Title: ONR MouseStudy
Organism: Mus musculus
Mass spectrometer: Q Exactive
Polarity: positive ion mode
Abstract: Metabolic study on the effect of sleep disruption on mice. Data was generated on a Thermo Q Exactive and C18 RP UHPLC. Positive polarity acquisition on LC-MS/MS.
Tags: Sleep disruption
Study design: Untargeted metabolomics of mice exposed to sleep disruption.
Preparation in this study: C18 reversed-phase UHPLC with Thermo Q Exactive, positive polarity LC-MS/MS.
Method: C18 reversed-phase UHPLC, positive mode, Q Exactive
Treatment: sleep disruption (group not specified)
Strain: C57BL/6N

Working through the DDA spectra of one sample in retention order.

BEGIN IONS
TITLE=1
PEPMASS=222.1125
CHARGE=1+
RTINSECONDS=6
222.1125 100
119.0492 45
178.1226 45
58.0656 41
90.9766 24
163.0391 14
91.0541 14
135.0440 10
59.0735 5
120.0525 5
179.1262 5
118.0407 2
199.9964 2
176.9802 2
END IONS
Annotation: Ion formula C12H16NO3+; adduct and structure open.
Chance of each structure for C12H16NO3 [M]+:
C[N+](C)(C)CC(=O)c1ccc(C(=O)O)cc1 (in silico): 0.09
C[N+](C)(C)C(C(=O)O)C(=O)c1ccccc1 (in silico): 0.07
other: 0.84

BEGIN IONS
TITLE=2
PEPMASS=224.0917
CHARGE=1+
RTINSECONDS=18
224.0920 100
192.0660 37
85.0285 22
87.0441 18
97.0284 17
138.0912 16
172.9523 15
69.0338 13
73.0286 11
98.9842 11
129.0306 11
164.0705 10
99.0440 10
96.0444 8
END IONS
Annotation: Ion formula C11H14NO4+; adduct and structure open.

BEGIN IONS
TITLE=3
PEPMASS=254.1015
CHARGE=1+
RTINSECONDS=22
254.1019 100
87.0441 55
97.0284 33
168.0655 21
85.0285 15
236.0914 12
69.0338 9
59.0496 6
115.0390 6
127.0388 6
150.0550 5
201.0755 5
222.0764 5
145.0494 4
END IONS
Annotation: Ion formula C12H16NO5+; adduct and structure open.

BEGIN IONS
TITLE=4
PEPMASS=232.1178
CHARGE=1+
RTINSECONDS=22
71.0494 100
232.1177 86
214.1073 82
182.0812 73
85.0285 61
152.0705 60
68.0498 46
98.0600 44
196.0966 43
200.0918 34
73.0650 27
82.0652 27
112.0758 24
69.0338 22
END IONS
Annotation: Ion formula C10H18NO5+; adduct and structure open.

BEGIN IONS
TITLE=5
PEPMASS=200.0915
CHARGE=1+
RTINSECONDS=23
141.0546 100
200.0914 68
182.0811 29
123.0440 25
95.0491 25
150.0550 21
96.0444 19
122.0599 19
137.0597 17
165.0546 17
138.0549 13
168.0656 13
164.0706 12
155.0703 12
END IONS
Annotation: Ion formula C9H14NO4+; adduct and structure open.

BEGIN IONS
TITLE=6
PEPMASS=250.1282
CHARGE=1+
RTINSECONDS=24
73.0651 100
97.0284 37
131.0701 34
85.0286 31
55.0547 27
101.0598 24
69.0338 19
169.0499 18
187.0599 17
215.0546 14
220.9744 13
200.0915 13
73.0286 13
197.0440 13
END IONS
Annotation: Ion formula C10H20NO6+; adduct and structure open.

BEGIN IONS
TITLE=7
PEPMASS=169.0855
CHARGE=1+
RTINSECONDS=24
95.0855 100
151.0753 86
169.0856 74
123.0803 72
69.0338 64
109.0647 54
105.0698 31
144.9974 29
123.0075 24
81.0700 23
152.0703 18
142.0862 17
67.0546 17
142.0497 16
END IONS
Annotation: Ion formula C9H13O3+; adduct and structure open.

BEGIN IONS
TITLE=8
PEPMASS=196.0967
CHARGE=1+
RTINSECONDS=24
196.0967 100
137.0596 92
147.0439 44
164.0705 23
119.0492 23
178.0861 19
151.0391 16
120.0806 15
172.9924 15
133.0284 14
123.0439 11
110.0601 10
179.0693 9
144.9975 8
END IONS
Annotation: Ion formula C10H14NO3+; adduct and structure open.

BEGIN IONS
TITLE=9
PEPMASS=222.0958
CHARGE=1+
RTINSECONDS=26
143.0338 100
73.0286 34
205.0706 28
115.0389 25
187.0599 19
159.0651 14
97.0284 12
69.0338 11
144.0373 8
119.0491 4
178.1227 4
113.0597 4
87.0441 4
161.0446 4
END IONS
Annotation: Ion C8H16NO6+, likely [M+NH4]+ of C8H12O6; structure open.

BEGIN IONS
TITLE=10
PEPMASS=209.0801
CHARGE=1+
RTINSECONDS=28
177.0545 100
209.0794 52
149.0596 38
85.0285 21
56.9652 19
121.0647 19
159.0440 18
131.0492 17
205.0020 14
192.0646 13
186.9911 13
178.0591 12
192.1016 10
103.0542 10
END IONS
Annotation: Ion formula C11H13O4+; adduct and structure open.

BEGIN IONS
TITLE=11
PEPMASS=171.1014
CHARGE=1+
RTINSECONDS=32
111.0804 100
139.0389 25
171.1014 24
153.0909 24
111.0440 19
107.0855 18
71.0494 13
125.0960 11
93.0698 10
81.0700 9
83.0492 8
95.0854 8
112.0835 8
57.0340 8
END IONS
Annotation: Ion formula C9H15O3+; adduct and structure open.

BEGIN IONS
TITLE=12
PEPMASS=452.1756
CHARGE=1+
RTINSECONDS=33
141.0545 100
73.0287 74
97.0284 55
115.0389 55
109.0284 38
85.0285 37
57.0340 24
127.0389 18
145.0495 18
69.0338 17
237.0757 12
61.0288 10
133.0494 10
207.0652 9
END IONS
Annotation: Ion C18H30NO12+, likely [M+NH4]+ of C18H26O12; structure open.
Chance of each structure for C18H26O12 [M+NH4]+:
COc1cc(OC2OC(COC3OCC(O)C(O)C3O)C(O)C(O)C2O)ccc1O: 0.30
Capparoside a, COc1cc(O)ccc1OC1OC(COC2OCC(O)C(O)C2O)C(O)C(O)C1O: 0.11
other: 0.59

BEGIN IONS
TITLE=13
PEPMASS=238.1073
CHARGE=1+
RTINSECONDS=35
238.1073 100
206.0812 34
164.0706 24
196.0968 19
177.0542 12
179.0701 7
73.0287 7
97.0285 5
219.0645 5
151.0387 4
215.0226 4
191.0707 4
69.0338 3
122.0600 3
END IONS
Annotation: Ion formula C12H16NO4+; adduct and structure open.

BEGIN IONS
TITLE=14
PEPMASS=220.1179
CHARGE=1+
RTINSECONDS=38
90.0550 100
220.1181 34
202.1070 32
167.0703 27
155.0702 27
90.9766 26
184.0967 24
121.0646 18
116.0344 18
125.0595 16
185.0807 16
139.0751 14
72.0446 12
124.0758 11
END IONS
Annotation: Ion formula C9H18NO5+; adduct and structure open.

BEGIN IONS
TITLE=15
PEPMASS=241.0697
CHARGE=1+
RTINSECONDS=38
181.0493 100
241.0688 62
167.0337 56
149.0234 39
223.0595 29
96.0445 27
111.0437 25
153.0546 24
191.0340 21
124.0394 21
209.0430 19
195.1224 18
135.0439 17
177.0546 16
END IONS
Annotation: No annotation.

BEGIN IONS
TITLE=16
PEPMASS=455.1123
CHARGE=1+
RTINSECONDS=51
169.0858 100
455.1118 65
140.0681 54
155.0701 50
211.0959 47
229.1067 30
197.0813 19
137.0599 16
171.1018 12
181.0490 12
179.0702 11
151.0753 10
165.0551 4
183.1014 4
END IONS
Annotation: No confident match or formula.

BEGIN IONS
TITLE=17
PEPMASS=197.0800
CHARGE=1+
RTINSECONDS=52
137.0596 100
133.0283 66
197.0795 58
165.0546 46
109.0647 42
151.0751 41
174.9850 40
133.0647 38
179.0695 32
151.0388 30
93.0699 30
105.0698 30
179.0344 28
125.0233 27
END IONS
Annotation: Ion formula C10H13O4+; adduct and structure open.

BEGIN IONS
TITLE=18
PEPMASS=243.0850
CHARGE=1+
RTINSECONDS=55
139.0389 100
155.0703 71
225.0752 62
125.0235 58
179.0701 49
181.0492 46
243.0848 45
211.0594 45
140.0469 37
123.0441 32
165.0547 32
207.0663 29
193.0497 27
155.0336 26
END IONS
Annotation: Ion formula C11H15O6+; adduct and structure open.

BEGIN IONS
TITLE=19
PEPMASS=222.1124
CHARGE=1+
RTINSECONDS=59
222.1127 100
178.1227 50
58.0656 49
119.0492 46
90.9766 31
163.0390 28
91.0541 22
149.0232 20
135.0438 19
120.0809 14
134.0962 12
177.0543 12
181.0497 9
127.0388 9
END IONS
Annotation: Ion formula C12H16NO3+; adduct and structure open.
Chance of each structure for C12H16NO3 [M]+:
C[N+](C)(C)CC(=O)c1ccc(C(=O)O)cc1 (in silico): 0.09
C[N+](C)(C)C(C(=O)O)C(=O)c1ccccc1 (in silico): 0.07
other: 0.84

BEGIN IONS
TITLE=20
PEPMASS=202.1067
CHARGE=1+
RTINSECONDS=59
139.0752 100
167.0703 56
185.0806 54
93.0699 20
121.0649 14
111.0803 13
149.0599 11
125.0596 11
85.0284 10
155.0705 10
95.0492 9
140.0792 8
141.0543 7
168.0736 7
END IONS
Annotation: Ion C9H16NO4+, likely [M+NH4]+ of C9H12O4; structure open.
Chance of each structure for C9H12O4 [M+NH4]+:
6-(5-oxooxolan-2-yl)oxan-2-one, O=C1CCCC(C2CCC(=O)O2)O1: 0.07
CC1(C2CCC(=O)O2)CCC(=O)O1 (in silico): 0.03
other: 0.90

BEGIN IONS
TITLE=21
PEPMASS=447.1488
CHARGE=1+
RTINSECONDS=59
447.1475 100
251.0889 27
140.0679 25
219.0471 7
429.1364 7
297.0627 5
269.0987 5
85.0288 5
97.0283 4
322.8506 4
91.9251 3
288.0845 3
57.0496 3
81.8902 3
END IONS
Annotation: Unassigned.

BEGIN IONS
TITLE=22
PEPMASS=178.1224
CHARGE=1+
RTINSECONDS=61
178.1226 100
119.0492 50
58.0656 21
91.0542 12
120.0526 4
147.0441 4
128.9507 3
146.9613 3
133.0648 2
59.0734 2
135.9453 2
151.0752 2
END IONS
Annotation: Ion formula C11H16NO+; adduct and structure open.
Chance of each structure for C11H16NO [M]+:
(3-formylphenyl)methyl-trimethylazanium, C[N+](C)(C)Cc1cccc(C=O)c1: 0.18
(2-formylphenyl)methyl-trimethylazanium, C[N+](C)(C)Cc1ccccc1C=O: 0.18
trimethyl(phenacyl)azanium, C[N+](C)(C)CC(=O)c1ccccc1: 0.16
(4-formylphenyl)methyl-trimethylazanium, C[N+](C)(C)Cc1ccc(C=O)cc1: 0.04
other: 0.44

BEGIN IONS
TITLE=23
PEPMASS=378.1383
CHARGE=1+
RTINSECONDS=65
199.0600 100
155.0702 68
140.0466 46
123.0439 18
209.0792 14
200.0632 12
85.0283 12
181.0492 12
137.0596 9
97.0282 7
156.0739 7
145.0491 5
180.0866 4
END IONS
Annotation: [M+NH4]+ of C15H20O10: Glucosyringic acid, COc1cc(C(=O)O)cc(OC)c1OC1OC(CO)C(O)C(O)C1O, or an isomer much like it.
Chance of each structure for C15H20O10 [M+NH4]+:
Glucosyringic acid, COc1cc(C(=O)O)cc(OC)c1OC1OC(CO)C(O)C(O)C1O: 0.40
Benzoic acid + 1O, 2MeO, O-Hex, COc1cc(C(=O)OC2OC(CO)C(O)C(O)C2O)cc(OC)c1O: 0.12
other: 0.48

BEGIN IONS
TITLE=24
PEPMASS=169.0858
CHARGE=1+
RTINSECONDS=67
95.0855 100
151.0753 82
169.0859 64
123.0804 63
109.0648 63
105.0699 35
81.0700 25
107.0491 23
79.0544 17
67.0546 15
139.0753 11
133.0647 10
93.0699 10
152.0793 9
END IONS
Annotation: Ion formula C9H13O3+; adduct and structure open.

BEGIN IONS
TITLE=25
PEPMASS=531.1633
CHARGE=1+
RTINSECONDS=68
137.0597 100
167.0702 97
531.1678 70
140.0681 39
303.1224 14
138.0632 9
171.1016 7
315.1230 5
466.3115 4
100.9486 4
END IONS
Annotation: No confident match or formula.

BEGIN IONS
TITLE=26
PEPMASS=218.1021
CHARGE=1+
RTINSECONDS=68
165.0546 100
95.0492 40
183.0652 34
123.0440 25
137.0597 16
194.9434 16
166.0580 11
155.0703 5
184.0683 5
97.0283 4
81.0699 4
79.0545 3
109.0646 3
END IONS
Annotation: Ion C9H16NO5+, likely [M+NH4]+ of C9H12O5; structure open.

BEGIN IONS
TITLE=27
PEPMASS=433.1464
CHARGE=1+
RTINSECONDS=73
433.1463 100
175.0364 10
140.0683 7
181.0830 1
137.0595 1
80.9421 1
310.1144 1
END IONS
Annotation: Unassigned.

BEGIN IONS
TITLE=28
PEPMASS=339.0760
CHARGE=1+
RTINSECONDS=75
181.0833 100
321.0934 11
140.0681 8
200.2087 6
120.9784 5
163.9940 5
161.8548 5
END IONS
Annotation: No confident match or formula.

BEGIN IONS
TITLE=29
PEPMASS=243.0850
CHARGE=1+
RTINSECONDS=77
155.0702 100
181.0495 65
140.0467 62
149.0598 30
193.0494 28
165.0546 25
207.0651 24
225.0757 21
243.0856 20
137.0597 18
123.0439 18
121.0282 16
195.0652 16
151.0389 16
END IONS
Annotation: Ion formula C11H15O6+; adduct and structure open.

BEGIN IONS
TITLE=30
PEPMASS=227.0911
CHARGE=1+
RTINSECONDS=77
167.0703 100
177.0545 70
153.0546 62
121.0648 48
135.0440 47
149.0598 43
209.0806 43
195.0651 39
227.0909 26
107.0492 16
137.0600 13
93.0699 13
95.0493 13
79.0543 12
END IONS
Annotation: Ion C11H15O5+, likely [M+H]+ of C11H14O5; structure open.

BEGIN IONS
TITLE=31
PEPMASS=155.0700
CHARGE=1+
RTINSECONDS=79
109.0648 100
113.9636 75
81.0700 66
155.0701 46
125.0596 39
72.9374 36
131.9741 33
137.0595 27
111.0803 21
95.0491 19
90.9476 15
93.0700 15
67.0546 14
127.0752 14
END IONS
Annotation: Ion formula C8H11O3+; adduct and structure open.

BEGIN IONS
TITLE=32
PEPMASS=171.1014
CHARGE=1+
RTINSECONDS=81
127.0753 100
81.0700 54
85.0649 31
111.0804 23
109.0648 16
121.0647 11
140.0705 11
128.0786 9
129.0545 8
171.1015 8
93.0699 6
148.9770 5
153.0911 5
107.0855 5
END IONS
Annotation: Ion formula C9H15O3+; adduct and structure open.

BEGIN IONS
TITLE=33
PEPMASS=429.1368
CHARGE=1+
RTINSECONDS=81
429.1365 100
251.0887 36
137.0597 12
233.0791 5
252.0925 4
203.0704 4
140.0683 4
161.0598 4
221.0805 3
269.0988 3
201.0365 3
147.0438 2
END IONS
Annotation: No confident match or formula.
